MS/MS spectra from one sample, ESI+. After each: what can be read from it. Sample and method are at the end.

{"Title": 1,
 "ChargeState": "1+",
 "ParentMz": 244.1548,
 "peaks": [[84.0811,11,"C5H10N+"],[85.0285,8,"C4H5O2+"],[86.0965,9],[112.0758,100,"C6H10NO+"],[121.0650,7],[130.0863,16,"C6H12NO2+"],[180.1011,6],[198.1133,24,"C10H16NO3+ loss of C2H6O"],[226.1439,14,"C12H20NO3+ loss of H2O"],[244.1548,44,"precursor"]]}
Annotation: Level 3: related to the [M+H]+ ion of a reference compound, CCNC(CCC(=O)O)C(=O)O, with +C5H8 (+68.0626 Da). 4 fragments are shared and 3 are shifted. Formula C12H21NO4, [M+H]+. Treat the relationship as a lead only. Observed at 2.0 min.

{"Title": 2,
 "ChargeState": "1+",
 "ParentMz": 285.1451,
 "peaks": [[86.0965,27,"C5H12N+"],[98.0601,28,"C5H8NO+"],[108.0444,12,"C6H6NO+"],[126.0551,97,"C6H8NO2+"],[136.0395,12,"C7H6NO2+"],[154.0500,100,"C7H8NO3+"],[183.1492,8,"C10H19N2O+"],[226.1641,15],[229.1538,10],[239.1392,42,"C12H19N2O3+ loss of CH2O2"]]}
Annotation: C13H21N2O5+; most likely C13H20N2O5 as [M+H]+. No structure assigned. Class: Carboxylic acids and derivatives. Observed at 2.0 min.

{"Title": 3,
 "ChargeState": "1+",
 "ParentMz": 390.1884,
 "peaks": [[84.0446,25,"C4H6NO+"],[86.0967,40,"C5H12N+"],[102.0551,100,"C4H8NO2+"],[112.0394,28,"C5H6NO2+"],[130.0500,43,"C5H8NO3+"],[132.1019,15,"C6H14NO2+"],[197.1288,39,"C10H17N2O2+"],[199.0717,18,"C8H11N2O4+"],[241.0824,32,"C10H13N2O5+"],[243.1349,39,"C11H19N2O4+"]]}
Annotation: C16H28N3O8+; most likely C16H27N3O8 as [M+H]+. No structure assigned. Observed at 1.8 min.

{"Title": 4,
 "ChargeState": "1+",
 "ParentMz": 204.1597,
 "peaks": [[81.0702,4],[90.0915,90,"C4H12NO+"],[98.0602,22,"C5H8NO+"],[106.0500,7,"C3H8NO3+ loss of C7H14"],[116.0707,4],[126.0915,11,"C7H12NO+ loss of C3H10O2"],[144.1022,4,"C7H14NO2+ loss of C3H8O"],[168.1384,10,"C10H18NO+ loss of 2 H2O"],[186.1490,100,"C10H20NO2+ loss of H2O"],[204.1597,99,"precursor"]]}
Annotation: C10H22NO3+; most likely C10H21NO3 as [M+H]+. No structure assigned. Observed at 1.9 min.
Chance of each structure for C10H21NO3 [M+H]+: 0.06 6-hydroxy-N-(4-hydroxybutyl)hexanamide, O=C(CCCCCO)NCCCCO | 0.05 CCCC(O)CC(=O)NCCCCO (in silico) | 0.89 not listed

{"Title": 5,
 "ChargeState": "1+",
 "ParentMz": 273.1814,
 "peaks": [[86.0967,20,"C5H12N+"],[114.0915,100,"C6H12NO+"],[128.1070,19,"C7H14NO+"],[142.0868,8,"C7H12NO2+"],[174.1128,13,"C8H16NO3+ loss of C5H9NO"],[195.0918,6],[209.1075,38],[211.1445,18,"C11H19N2O2+ loss of C2H6O2"],[255.1130,90],[273.1819,16,"precursor"]]}
Annotation: C13H25N2O4+; most likely C13H24N2O4 as [M+H]+. No structure assigned. Observed at 2.1 min.

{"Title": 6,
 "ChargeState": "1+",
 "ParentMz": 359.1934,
 "peaks": [[86.0966,45,"C5H12N+"],[132.1020,36,"C6H14NO2+"],[143.0817,100,"C6H11N2O2+"],[143.1180,29,"C7H15N2O+"],[155.0816,33,"C7H11N2O2+"],[165.0661,29,"C8H9N2O2+"],[183.0766,38,"C8H11N2O3+"],[189.1235,68,"C8H17N2O3+"],[215.1393,21,"C10H19N2O3+"],[314.1714,28,"C14H24N3O5+ loss of CH3NO"]]}
Annotation: Level 4: C15H26N4O6 | [M+H]+. Observed at 2.0 min.

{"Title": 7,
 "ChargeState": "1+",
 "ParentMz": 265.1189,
 "peaks": [[84.0810,17,"C5H10N+"],[120.0809,98,"C8H10N+"],[148.0395,25,"C8H6NO2+"],[162.0916,24,"C10H12NO+"],[166.0865,24,"C9H12NO2+ loss of C4H5NO2"],[191.1180,42,"C11H15N2O+ loss of C2H2O3"],[195.1132,12,"C10H15N2O2+ loss of C3H2O2"],[219.1132,100,"C12H15N2O2+ loss of CH2O2"],[224.1010,10],[237.1237,10,"C12H17N2O3+ loss of CO"]]}
Annotation: C13H17N2O4+; most likely C13H16N2O4 as [M+H]+. No structure assigned. Class: Carboxylic acids and derivatives. Observed at 2.0 min.

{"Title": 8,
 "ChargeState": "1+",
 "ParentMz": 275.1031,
 "peaks": [[130.0654,10,"C9H8N+"],[156.0811,10,"C11H10N+"],[159.0919,80,"C10H11N2+"],[168.0809,8,"C12H10N+"],[184.0759,45,"C12H10NO+ loss of C2H5NO3"],[188.0705,8,"C11H10NO2+ loss of C3H5NO2"],[202.0863,100,"C12H12NO2+ loss of C2H3NO2"],[240.0660,9,"C14H10NO3+ loss of H2O + NH3"],[258.0767,10,"C14H12NO4+ loss of NH3"],[275.1024,7,"precursor"]]}
Annotation: Formula only (level 4): C14H14N2O4, [M+H]+. Observed at 2.1 min.

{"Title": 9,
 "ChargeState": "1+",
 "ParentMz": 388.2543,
 "peaks": [[84.0809,4],[86.0967,3],[89.0599,100,"C4H9O2+"],[116.0712,3],[132.0655,3],[133.0860,70,"C6H13O3+"],[177.1122,21,"C8H17O4+"],[283.1760,4,"C12H27O7+"],[327.2026,3],[371.2281,31,"C16H35O9+ loss of NH3"]]}
Annotation: C16H34O9, seen as [M+NH4]+; assigned to Octaethylene glycol, OCCOCCOCCOCCOCCOCCOCCOCCO. Class: Organooxygen compounds. Observed at 2.0 min.
Chance of each structure for C16H34O9 [M+NH4]+: 0.90 Octaethylene glycol, OCCOCCOCCOCCOCCOCCOCCOCCO | 0.10 not listed

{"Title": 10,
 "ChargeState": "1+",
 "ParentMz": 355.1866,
 "peaks": [[86.0965,10,"C5H12N+"],[139.0869,13,"C7H11N2O+"],[167.0818,13,"C8H11N2O2+"],[194.1178,41,"C11H16NO2+"],[211.1443,100,"C11H19N2O2+"],[212.1283,42,"C11H18NO3+"],[309.1813,59,"C16H25N2O4+ loss of CH2O2"],[319.1657,63,"C17H23N2O4+ loss of 2 H2O"],[337.1770,17,"C17H25N2O5+ loss of H2O"],[355.1852,74,"precursor"]]}
Annotation: C17H27N2O6+; most likely C17H26N2O6 as [M+H]+. No structure assigned. Observed at 2.1 min.
Chance of each structure for C17H26N2O6 [M+H]+: 0.27 CC(C)CC1C(=O)N2CCCC2C2(O)OC(C(=O)O)(C(C)C)C(=O)N12 | 0.73 not listed

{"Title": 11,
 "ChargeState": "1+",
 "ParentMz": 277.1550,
 "peaks": [[84.0812,4,"C5H10N+"],[86.0966,27,"C5H12N+"],[107.0491,22,"C7H7O+"],[136.0758,100,"C8H10NO+"],[171.1128,17,"C8H15N2O2+"],[204.1386,11,"C13H18NO+ loss of C2H3NO2"],[214.1439,4],[232.1344,6,"C14H18NO2+ loss of CH3NO"],[249.1602,19,"C14H21N2O2+ loss of CO"],[277.1545,44,"precursor"]]}
Annotation: Putatively Cyclo(Tyr-Leu) (C15H20N2O3, [M+H]+): CC(C)CC1NC(=O)C(Cc2ccc(O)cc2)NC1=O Isomers are not excluded. Belongs to Organic acids and derivatives > Carboxylic acids and derivatives. Observed at 2.0 min.

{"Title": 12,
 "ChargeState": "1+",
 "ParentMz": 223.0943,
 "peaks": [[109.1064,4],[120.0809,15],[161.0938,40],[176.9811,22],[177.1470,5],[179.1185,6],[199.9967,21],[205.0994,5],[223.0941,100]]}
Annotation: No annotation. Observed at 2.0 min.

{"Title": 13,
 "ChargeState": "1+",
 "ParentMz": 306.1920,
 "peaks": [[93.0700,18,"C7H9+"],[121.0649,78,"C8H9O+"],[132.1021,21,"C6H14NO2+"],[138.0915,41,"C8H12NO+"],[156.1022,20,"C8H14NO2+"],[228.1597,17,"C12H22NO3+ loss of C2H6O3"],[234.1494,21,"C14H20NO2+ loss of H8O4"],[252.1597,65,"C14H22NO3+ loss of 3 H2O"],[270.1703,100,"C14H24NO4+ loss of 2 H2O"],[288.1808,68,"C14H26NO5+ loss of H2O"]]}
Annotation: C14H28NO6+; most likely C14H27NO6 as [M+H]+. No structure assigned. Observed at 2.0 min.

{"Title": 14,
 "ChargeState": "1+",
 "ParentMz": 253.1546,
 "peaks": [[109.0761,10,"C6H9N2+"],[110.0601,45,"C6H8NO+"],[120.0810,20,"C8H10N+"],[127.0865,40,"C6H11N2O+"],[128.0706,8,"C6H10NO2+"],[151.0867,23,"C8H11N2O+"],[152.0709,10,"C8H10NO2+"],[166.0862,22,"C9H12NO2+ loss of C4H9NO"],[169.0973,100,"C8H13N2O2+ loss of C5H8O"],[253.1547,53,"precursor"]]}
Annotation: Ion formula C13H21N2O3+; adduct and structure open. Observed at 1.1 min.

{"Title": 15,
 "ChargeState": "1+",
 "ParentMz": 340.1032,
 "peaks": [[86.0966,33,"C5H12N+"],[120.0809,100,"C8H10N+"],[132.1021,24],[181.0972,32],[209.0926,23],[230.0814,41,"C13H12NO3+"],[240.0656,49,"C14H10NO3+"],[258.0763,42,"C14H12NO4+ loss of CH6O4"],[276.0871,47,"C14H14NO5+ loss of CH2O2 + H2O"],[294.0977,34,"C14H16NO6+ loss of CH2O2"]]}
Annotation: C15H18NO8+; most likely C15H17NO8 as [M+H]+. No structure assigned. Class: Carboxylic acids and derivatives. Observed at 2.1 min.
Chance of each structure for C15H17NO8 [M+H]+: 0.20 O=C(O)CC(O)(CC(=O)O)C(=O)NC(Cc1ccccc1)C(=O)O | 0.17 O=C(O)CC(O)(CC(=O)NC(Cc1ccccc1)C(=O)O)C(=O)O | 0.63 not listed

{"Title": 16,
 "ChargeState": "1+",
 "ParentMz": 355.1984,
 "peaks": [[86.0602,12,"C4H8NO+"],[114.0551,10,"C5H8NO2+"],[194.1290,100,"C10H16N3O+"],[206.1290,67,"C11H16N3O+"],[207.1133,6,"C11H15N2O2+"],[224.1398,23,"C11H18N3O2+"],[242.1500,18,"C11H20N3O3+"],[319.1769,21,"C16H23N4O3+ loss of 2 H2O"],[337.1865,13,"C16H25N4O4+ loss of H2O"],[355.1975,8,"precursor"]]}
Annotation: C16H27N4O5+; most likely C16H26N4O5 as [M+H]+. No structure assigned. Observed at 1.8 min.

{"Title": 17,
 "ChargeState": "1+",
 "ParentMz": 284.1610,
 "peaks": [[165.0660,16,"C8H9N2O2+"],[183.1131,13,"C9H15N2O2+"],[194.1290,100,"C10H16N3O+ loss of C3H6O3"],[206.1292,71,"C11H16N3O+ loss of C2H6O3"],[207.1130,93,"C11H15N2O2+ loss of C2H7NO2"],[236.1395,33,"C12H18N3O2+ loss of CH4O2"],[242.1502,13,"C11H20N3O3+ loss of C2H2O"],[248.1396,64,"C13H18N3O2+ loss of 2 H2O"],[266.1506,46,"C13H20N3O3+ loss of H2O"],[284.1640,49,"precursor"]]}
Annotation: Tentative composition C13H22N3O4+. Observed at 1.5 min.

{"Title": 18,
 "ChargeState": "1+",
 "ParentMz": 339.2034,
 "peaks": [[86.0602,12,"C4H8NO+"],[114.0551,15,"C5H8NO2+"],[163.1231,29,"C10H15N2+"],[167.1180,27,"C9H15N2O+"],[191.1180,54,"C11H15N2O+"],[208.1447,65,"C11H18N3O+"],[226.1553,100,"C11H20N3O2+"],[279.1819,7,"C14H23N4O2+ loss of C2H4O2"],[321.1925,25,"C16H25N4O3+ loss of H2O"],[339.2029,32,"precursor"]]}
Annotation: C16H27N4O4+; most likely C16H26N4O4 as [M+H]+. No structure assigned. Class: Carboxylic acids and derivatives. Observed at 2.0 min.

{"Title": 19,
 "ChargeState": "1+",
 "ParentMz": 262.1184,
 "peaks": [[86.0965,9,"C5H12N+"],[87.0999,7],[91.0542,14,"C7H7+"],[130.0650,18,"C9H8N+"],[157.0760,6,"C10H9N2+"],[158.0604,4,"C10H8NO+"],[175.0869,30,"C10H11N2O+ loss of C3H5NO2"],[198.1318,5],[203.0816,74,"C11H11N2O2+ loss of C2H5NO"],[245.0923,100,"C13H13N2O3+ loss of NH3"]]}
Annotation: Ion formula C13H16N3O3+; adduct and structure open. Observed at 1.3 min.

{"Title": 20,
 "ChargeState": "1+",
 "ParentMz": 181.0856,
 "peaks": [[79.0545,6,"C6H7+"],[93.0700,15,"C7H9+ loss of C3H4O3"],[95.0493,19,"C6H7O+ loss of C4H6O2"],[107.0856,34,"C8H11+ loss of C2H2O3"],[111.9685,7],[117.0698,7,"C9H9+ loss of CH2O2 + H2O"],[125.0598,34,"C7H9O2+ loss of C3H4O"],[135.0806,100,"C9H11O+ loss of CH2O2"],[140.0682,7],[181.0854,59,"precursor"]]}
Annotation: Ion formula C10H13O3+; adduct and structure open. Observed at 2.0 min.

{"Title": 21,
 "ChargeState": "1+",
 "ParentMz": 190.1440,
 "peaks": [[76.0760,18,"C3H10NO+"],[88.0395,54,"C3H6NO2+"],[95.0856,70,"C7H11+ loss of C2H9NO3"],[109.1013,14,"C8H13+ loss of CH7NO3"],[112.1122,89,"C7H14N+ loss of C2H6O3"],[130.1228,100,"C7H16NO+ loss of C2H4O2"],[137.0962,26,"C9H13O+ loss of 2 H2O + NH3"],[162.0551,17],[172.1333,62,"C9H18NO2+ loss of H2O"],[190.1442,32,"precursor"]]}
Annotation: C9H20NO3+; most likely C9H19NO3 as [M+H]+. No structure assigned. Observed at 1.7 min.
Chance of each structure for C9H19NO3 [M+H]+: 0.19 CCCCCC(O)C(N)CC(=O)O (in silico) | 0.03 CCCCC(O)CC(N)CC(=O)O (in silico) | 0.78 not listed

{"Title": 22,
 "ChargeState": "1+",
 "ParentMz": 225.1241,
 "peaks": [[84.0446,47,"C4H6NO+"],[84.0811,11,"C5H10N+"],[86.0966,100,"C5H12N+"],[113.0597,8,"C6H9O2+"],[129.0658,10,"C5H9N2O2+ loss of C6H8O"],[161.1072,8,"C10H13N2+ loss of CH2O2 + H2O"],[179.1179,23,"C10H15N2O+ loss of CH2O2"],[197.1287,50,"C10H17N2O2+ loss of CO"],[207.1135,19,"C11H15N2O2+ loss of H2O"],[225.1250,48,"precursor"]]}
Annotation: Ion formula C11H17N2O3+; adduct and structure open. Observed at 1.8 min.

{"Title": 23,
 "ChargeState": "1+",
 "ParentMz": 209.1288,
 "peaks": [[84.9599,29],[102.9703,6],[113.0710,18,"C5H9N2O+ loss of C6H8O"],[137.1078,8,"C8H13N2+ loss of C3H4O2"],[143.9968,11],[153.1387,31,"C9H17N2+ loss of C2O2"],[163.1232,47,"C10H15N2+ loss of CH2O2"],[181.1337,32,"C10H17N2O+ loss of CO"],[191.1182,28,"C11H15N2O+ loss of H2O"],[209.1288,100,"precursor"]]}
Annotation: Tentative composition C11H17N2O2+. Observed at 2.0 min.

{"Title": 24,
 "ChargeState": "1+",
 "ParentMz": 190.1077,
 "peaks": [[76.0396,100,"C2H6NO2+"],[120.0809,3],[144.1019,2],[162.0551,19],[190.1072,3,"precursor"]]}
Annotation: Ion formula C8H16NO4+; adduct and structure open. Class: Carboxylic acids and derivatives. Observed at 1.5 min.

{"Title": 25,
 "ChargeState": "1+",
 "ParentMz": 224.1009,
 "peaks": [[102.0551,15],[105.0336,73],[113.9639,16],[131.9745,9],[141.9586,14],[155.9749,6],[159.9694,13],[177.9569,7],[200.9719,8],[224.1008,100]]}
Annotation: Not annotated. Observed at 1.9 min.

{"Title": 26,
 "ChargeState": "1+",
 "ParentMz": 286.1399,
 "peaks": [[85.0399,7,"C3H5N2O+"],[110.0714,2],[113.0345,4,"C4H5N2O2+"],[113.1074,7,"C6H13N2+"],[141.1023,47,"C7H13N2O+"],[169.0972,28,"C8H13N2O2+"],[211.1078,100,"C10H15N2O3+ loss of C2H5NO2"],[286.1391,15,"precursor"]]}
Annotation: C12H20N3O5+; most likely C12H19N3O5 as [M+H]+. No structure assigned. Class: Carboxylic acids and derivatives. Observed at 1.2 min.
Chance of each structure for C12H19N3O5 [M+H]+: 0.20 CC(C)CC1NC(=O)C(CC(=O)NCC(=O)O)NC1=O (in silico) | 0.80 not listed

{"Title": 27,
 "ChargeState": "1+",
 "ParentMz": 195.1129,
 "peaks": [[123.0917,22,"C7H11N2+ loss of C3H4O2"],[136.0997,2],[149.1075,100,"C9H13N2+ loss of CH2O2"],[154.1059,4],[177.1024,51,"C10H13N2O+ loss of H2O"],[195.1127,75,"precursor"]]}
Annotation: Ion formula C10H15N2O2+; adduct and structure open. Observed at 2.1 min.

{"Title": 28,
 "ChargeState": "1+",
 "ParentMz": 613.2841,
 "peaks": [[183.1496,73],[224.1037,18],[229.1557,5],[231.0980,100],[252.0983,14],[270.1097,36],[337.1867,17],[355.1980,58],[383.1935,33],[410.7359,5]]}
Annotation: Unknown. Observed at 2.0 min.

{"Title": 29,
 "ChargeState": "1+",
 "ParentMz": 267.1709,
 "peaks": [[84.0811,3,"C5H10N+"],[96.0443,2,"C5H6NO+"],[120.0807,5,"C8H10N+"],[126.0912,3,"C7H12NO+"],[192.1381,3,"C12H18NO+ loss of C2H5NO2"],[221.1305,6],[221.1650,16,"C13H21N2O+ loss of CH2O2"],[238.1436,3,"C13H20NO3+ loss of CH3N"],[249.1599,26,"C14H21N2O2+ loss of H2O"],[267.1706,100,"precursor"]]}
Annotation: C14H23N2O3+; most likely C14H22N2O3 as [M+H]+. No structure assigned. Observed at 1.5 min.

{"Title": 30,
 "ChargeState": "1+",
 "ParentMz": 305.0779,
 "peaks": [[86.0965,19],[116.0497,14,"C8H6N+"],[144.0447,27,"C9H6NO+"],[172.0395,93,"C10H6NO2+"],[187.0869,11,"C11H11N2O+"],[190.0500,53,"C10H8NO3+"],[199.0503,11,"C11H7N2O2+"],[215.0817,16,"C12H11N2O2+ loss of C2H2O4"],[287.0677,11,"C14H11N2O5+ loss of H2O"],[305.0775,100,"precursor"]]}
Annotation: C14H13N2O6+; most likely C14H12N2O6 as [M+H]+. No structure assigned. Class: Carboxylic acids and derivatives. Observed at 1.6 min.
Chance of each structure for C14H12N2O6 [M+H]+: 0.30 2-(2-oxo-1,2-dihydroquinoline-4-carboxamido)succinic acid, O=C(O)CC(NC(=O)c1cc(O)nc2ccccc12)C(=O)O | 0.70 not listed

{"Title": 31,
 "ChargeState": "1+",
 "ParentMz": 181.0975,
 "peaks": [[111.9683,2],[122.0842,2],[129.9792,1],[135.0916,37,"C8H11N2+ loss of CH2O2"],[136.0998,3],[140.0681,2],[151.1228,1],[163.0868,30,"C9H11N2O+ loss of H2O"],[163.1228,2],[181.0973,100,"precursor"]]}
Annotation: Ion formula C9H13N2O2+; adduct and structure open. Observed at 1.8 min.

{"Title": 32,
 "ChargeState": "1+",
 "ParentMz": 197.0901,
 "peaks": [[84.0446,55,"C4H6NO+"],[86.0964,40,"C5H12N+"],[129.0661,12,"C5H9N2O2+ loss of C2H5NaO"],[137.1075,17],[149.1076,14],[154.0842,100,"C6H13NNaO2+ loss of HNCO"],[169.1339,15],[179.1181,66],[180.0290,22],[197.0907,39,"precursor"]]}
Annotation: C7H14N2NaO3+; most likely C7H14N2O3 as [M+Na]+. No structure assigned. Class: Carboxylic acids and derivatives. Another ion of the same compound would help confirm this. Observed at 1.7 min.

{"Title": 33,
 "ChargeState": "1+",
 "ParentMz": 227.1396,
 "peaks": [[86.0966,15,"C5H12N+"],[90.9765,7],[100.1121,16,"C6H14N+"],[137.1074,7,"C8H13N2+ loss of C3H6O3"],[149.1075,32,"C9H13N2+ loss of C2H6O3"],[163.1231,18,"C10H15N2+ loss of CH2O2 + H2O"],[191.1181,48,"C11H15N2O+ loss of 2 H2O"],[209.1288,37,"C11H17N2O2+ loss of H2O"],[210.0762,34],[227.1396,100,"precursor"]]}
Annotation: C11H19N2O3+; most likely C11H18N2O3 as [M+H]+. No structure assigned. Class: Diazines. Observed at 1.5 min.
Chance of each structure for C11H18N2O3 [M+H]+: 0.12 Cc1nc(C)c(CC(O)C(O)CO)nc1C (in silico) | 0.88 not listed

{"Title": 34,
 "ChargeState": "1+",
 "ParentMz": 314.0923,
 "peaks": [[75.0266,12,"C3H7S+"],[97.0285,17,"C5H5O2+"],[145.0320,23,"C6H9O2S+"],[152.0569,100,"C5H6N5O+"],[163.0425,32,"C6H11O3S+"],[209.1290,5],[210.1320,15],[227.1586,6],[268.1659,4],[269.1689,29]]}
Annotation: C11H16N5O4S+; most likely C11H15N5O4S as [M+H]+. No structure assigned. Class: 5'-deoxyribonucleosides. Observed at 1.4 min.
Chance of each structure for C11H15N5O4S [M+H]+: 0.48 CSCC1OC(n2cnc3c(=O)[nH]c(N)nc32)C(O)C1O | 0.06 CSCC1OC(n2c(=O)[nH]c3c(N)ncnc32)C(O)C1O | 0.46 not listed

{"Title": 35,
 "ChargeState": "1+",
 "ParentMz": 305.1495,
 "peaks": [[84.0809,16,"C5H10N+"],[86.0965,5,"C5H12N+"],[112.0758,100,"C6H10NO+"],[128.1070,2],[162.0912,6,"C10H12NO+"],[208.0970,13,"C11H14NO3+ loss of C5H7NO"],[219.1136,8,"C12H15N2O2+ loss of C4H6O2"],[259.1432,7],[287.1378,4],[305.1499,56,"precursor"]]}
Annotation: C16H21N2O4+; most likely C16H20N2O4 as [M+H]+. No structure assigned. Class: Carboxylic acids and derivatives. Observed at 1.9 min.
Chance of each structure for C16H20N2O4 [M+H]+: 0.23 CC(=O)N1CCCC1C(=O)NC(Cc1ccccc1)C(=O)O | 0.04 CC(=O)NC(Cc1ccccc1)C(=O)N1CCCC1C(=O)O | 0.73 not listed

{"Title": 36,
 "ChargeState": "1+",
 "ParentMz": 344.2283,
 "peaks": [[84.0811,7],[86.0967,11],[89.0599,100,"C4H9O2+"],[116.0707,21],[133.0860,67,"C6H13O3+"],[177.1124,17,"C8H17O4+"],[181.0972,4],[197.1649,7],[201.1225,10],[327.2020,37,"C14H31O8+ loss of NH3"]]}
Annotation: Ion formula C14H34NO8+; adduct and structure open. Observed at 1.8 min.

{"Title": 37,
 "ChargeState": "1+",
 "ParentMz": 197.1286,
 "peaks": [[84.0446,17,"C4H6NO+"],[86.0967,16,"C5H12N+"],[137.1073,12,"C8H13N2+ loss of C2H4O2"],[149.1075,10,"C9H13N2+ loss of CH4O2"],[153.1026,7,"C8H13N2O+ loss of C2H4O"],[154.0842,24],[169.1337,6,"C9H17N2O+ loss of CO"],[179.1180,63,"C10H15N2O+ loss of H2O"],[180.0294,7],[197.1286,100,"precursor"]]}
Annotation: Ion formula C10H17N2O2+; adduct and structure open. Observed at 1.7 min.

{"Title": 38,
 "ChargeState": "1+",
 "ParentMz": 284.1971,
 "peaks": [[84.0810,13,"C5H10N+"],[86.0967,8,"C5H12N+"],[126.0915,14,"C7H12NO+"],[134.0966,21,"C9H12N+"],[141.1022,10,"C7H13N2O+"],[162.0915,12],[197.1651,13,"C11H21N2O+ loss of C3H5NO2"],[225.1600,100,"C12H21N2O2+ loss of C2H5NO"],[242.1866,53,"C12H24N3O2+ loss of C2H2O"],[284.1970,74,"precursor"]]}
Annotation: C14H26N3O3+; most likely C14H25N3O3 as [M+H]+. No structure assigned. Observed at 2.0 min.
Chance of each structure for C14H25N3O3 [M+H]+: 0.13 CC(=O)NCCCCC1NC(=O)C(CC(C)C)NC1=O (in silico) | 0.87 not listed

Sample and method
Organism: Bacillus subtilis
MS platform: Q Exactive
Dataset: Bacillus-Fungus interaction IV
